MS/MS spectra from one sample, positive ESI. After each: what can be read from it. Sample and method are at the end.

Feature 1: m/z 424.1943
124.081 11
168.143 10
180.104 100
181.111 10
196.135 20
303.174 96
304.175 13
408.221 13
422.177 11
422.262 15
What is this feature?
Unknown. RT = 195 s

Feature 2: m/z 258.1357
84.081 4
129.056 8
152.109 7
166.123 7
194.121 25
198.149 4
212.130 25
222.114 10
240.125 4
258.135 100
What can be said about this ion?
Composition C12H20NO5+; not identified further. RT = 200 s.
Annotated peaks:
  84.081: C5H10N+
  129.056: C6H9O3+
  152.109: C9H14NO+
  166.123: C10H16NO+
  212.130: C11H18NO3+
  222.114: C12H16NO3+
  240.125: C12H18NO4+
  258.135: C12H20NO5+ (precursor)

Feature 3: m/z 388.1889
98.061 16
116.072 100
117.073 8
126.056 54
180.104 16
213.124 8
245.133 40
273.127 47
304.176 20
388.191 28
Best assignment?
Likely formula C20H25N3O5 ([M+H]+, ion C20H26N3O5+). Class: Carboxylic acids and derivatives. RT = 192 s.
Possible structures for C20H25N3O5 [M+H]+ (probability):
  O=CN1CCCC1C(=O)NC(Cc1ccccc1)C(=O)N1CCCC1C(=O)O (in silico): 0.20
  other: 0.80
Annotated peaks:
  98.061: C5H8NO+
  116.072: C5H10NO2+
  126.056: C6H8NO2+
  180.104: C10H14NO2+
  213.124: C10H17N2O3+
  388.191: C20H26N3O5+ (precursor)

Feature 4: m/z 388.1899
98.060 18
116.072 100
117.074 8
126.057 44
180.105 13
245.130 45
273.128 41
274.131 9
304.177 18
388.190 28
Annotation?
Likely formula C20H25N3O5 ([M+H]+, ion C20H26N3O5+). Class: Carboxylic acids and derivatives. RT = 193 s.
Possible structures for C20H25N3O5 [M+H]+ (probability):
  O=CN1CCCC1C(=O)NC(Cc1ccccc1)C(=O)N1CCCC1C(=O)O (in silico): 0.20
  other: 0.80
Annotated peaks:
  98.060: C5H8NO+
  116.072: C5H10NO2+
  126.057: C6H8NO2+
  180.105: C10H14NO2+
  245.130: C14H17N2O2+
  388.190: C20H26N3O5+ (precursor)

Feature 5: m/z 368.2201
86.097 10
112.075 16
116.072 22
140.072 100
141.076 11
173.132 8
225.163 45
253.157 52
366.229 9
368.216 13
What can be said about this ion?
Likely formula C18H29N3O5 ([M+H]+, ion C18H30N3O5+). RT = 177 s.
Possible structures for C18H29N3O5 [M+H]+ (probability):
  CCC(C)C(NC(=O)C1CCCN1C(C)=O)C(=O)N1CCCC1C(=O)O (in silico): 0.09
  CC(=O)N1CCCC1C(=O)NC(CC(C)C)C(=O)N1CCCC1C(=O)O (in silico): 0.08
  other: 0.83
Annotated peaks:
  86.097: C5H12N+
  112.075: C6H10NO+
  116.072: C5H10NO2+
  140.072: C7H10NO2+
  173.132: C13H17+
  253.157: C13H21N2O3+
  368.216: C18H30N3O5+ (precursor)

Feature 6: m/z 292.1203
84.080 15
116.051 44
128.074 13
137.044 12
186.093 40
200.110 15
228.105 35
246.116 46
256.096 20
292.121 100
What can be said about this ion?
Likely formula C15H17NO5 ([M+H]+, ion C15H18NO5+). RT = 200 s.
Annotated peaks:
  84.080: C5H10N+
  116.051: C8H6N+
  137.044: C4H9O5+
  186.093: C12H12NO+
  200.110: C13H14NO+
  228.105: C14H14NO2+
  246.116: C14H16NO3+
  256.096: C15H14NO3+
  292.121: C15H18NO5+ (precursor)

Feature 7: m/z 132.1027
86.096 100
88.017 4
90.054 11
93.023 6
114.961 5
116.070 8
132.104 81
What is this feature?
Likely formula C6H13NO2 ([M+H]+, ion C6H14NO2+). Class: Carboxylic acids and derivatives. RT = 178 s.
Possible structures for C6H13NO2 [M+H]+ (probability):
  2-(propylamino)propanoic acid, CCCNC(C)C(=O)O: 0.07
  Leucine, CC(C)CC(N)C(=O)O: 0.07
  other: 0.86
Annotated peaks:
  86.096: C5H12N+
  90.054: C3H8NO2+
  116.070: C5H10NO2+
  132.104: C6H14NO2+ (precursor)

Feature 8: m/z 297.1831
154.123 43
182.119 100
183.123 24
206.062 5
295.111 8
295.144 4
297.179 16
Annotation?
Likely formula C15H24N2O4 ([M+H]+, ion C15H25N2O4+). RT = 182 s.
Annotated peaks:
  154.123: C9H16NO+
  182.119: C10H16NO2+

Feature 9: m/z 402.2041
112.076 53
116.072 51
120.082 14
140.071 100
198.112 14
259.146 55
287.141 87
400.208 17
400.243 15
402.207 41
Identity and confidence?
Likely formula C21H27N3O5 ([M+H]+, ion C21H28N3O5+). Class: Polypeptides. RT = 198 s.
Possible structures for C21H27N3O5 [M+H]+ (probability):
  CC(=O)N1CCCC1C(=O)NC(Cc1ccccc1)C(=O)N1CCCC1C(=O)O (in silico): 0.23
  other: 0.77
Annotated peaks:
  112.076: C6H10NO+
  116.072: C5H10NO2+
  120.082: C8H10N+
  140.071: C7H10NO2+
  198.112: C10H16NO3+
  259.146: C15H19N2O2+
  287.141: C16H19N2O3+
  402.207: C21H28N3O5+ (precursor)

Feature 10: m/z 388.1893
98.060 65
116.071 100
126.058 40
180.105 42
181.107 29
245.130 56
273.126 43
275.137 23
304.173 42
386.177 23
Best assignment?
Likely formula C20H25N3O5 ([M+H]+, ion C20H26N3O5+). Class: Carboxylic acids and derivatives. RT = 190 s.
Possible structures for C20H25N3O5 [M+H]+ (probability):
  O=CN1CCCC1C(=O)NC(Cc1ccccc1)C(=O)N1CCCC1C(=O)O (in silico): 0.20
  other: 0.80
Annotated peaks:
  98.060: C5H8NO+
  116.071: C5H10NO2+
  181.107: C7H17O5+
  245.130: C14H17N2O2+
  273.126: C15H17N2O3+

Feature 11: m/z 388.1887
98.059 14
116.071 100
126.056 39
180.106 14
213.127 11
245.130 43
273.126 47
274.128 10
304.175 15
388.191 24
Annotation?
Likely formula C20H25N3O5 ([M+H]+, ion C20H26N3O5+). Class: Carboxylic acids and derivatives. RT = 191 s.
Possible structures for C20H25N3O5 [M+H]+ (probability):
  O=CN1CCCC1C(=O)NC(Cc1ccccc1)C(=O)N1CCCC1C(=O)O (in silico): 0.20
  other: 0.80
Annotated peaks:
  98.059: C5H8NO+
  116.071: C5H10NO2+
  126.056: C6H8NO2+
  213.127: C15H17O+
  245.130: C14H17N2O2+
  273.126: C15H17N2O3+
  388.191: C20H26N3O5+ (precursor)

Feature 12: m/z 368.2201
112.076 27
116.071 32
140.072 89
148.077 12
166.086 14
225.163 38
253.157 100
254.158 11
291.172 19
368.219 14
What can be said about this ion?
Likely formula C18H29N3O5 ([M+H]+, ion C18H30N3O5+). Class: Polypeptides. RT = 178 s.
Possible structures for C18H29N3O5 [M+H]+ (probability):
  CCC(C)C(NC(=O)C1CCCN1C(C)=O)C(=O)N1CCCC1C(=O)O (in silico): 0.09
  CC(=O)N1CCCC1C(=O)NC(CC(C)C)C(=O)N1CCCC1C(=O)O (in silico): 0.08
  other: 0.83
Annotated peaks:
  112.076: C6H10NO+
  116.071: C5H10NO2+
  140.072: C7H10NO2+
  148.077: C9H10NO+
  166.086: C9H12NO2+
  253.157: C13H21N2O3+
  291.172: C16H23N2O3+
  368.219: C18H30N3O5+ (precursor)

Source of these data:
Species: Mus musculus
Acquired on: maXis
Preparation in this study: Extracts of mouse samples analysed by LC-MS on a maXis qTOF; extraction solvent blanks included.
Model: MUP-uPA
Genotype: Cd8a knockout
Title: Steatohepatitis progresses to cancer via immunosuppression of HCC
Keywords: HCC, NAFLD, NASH
Repository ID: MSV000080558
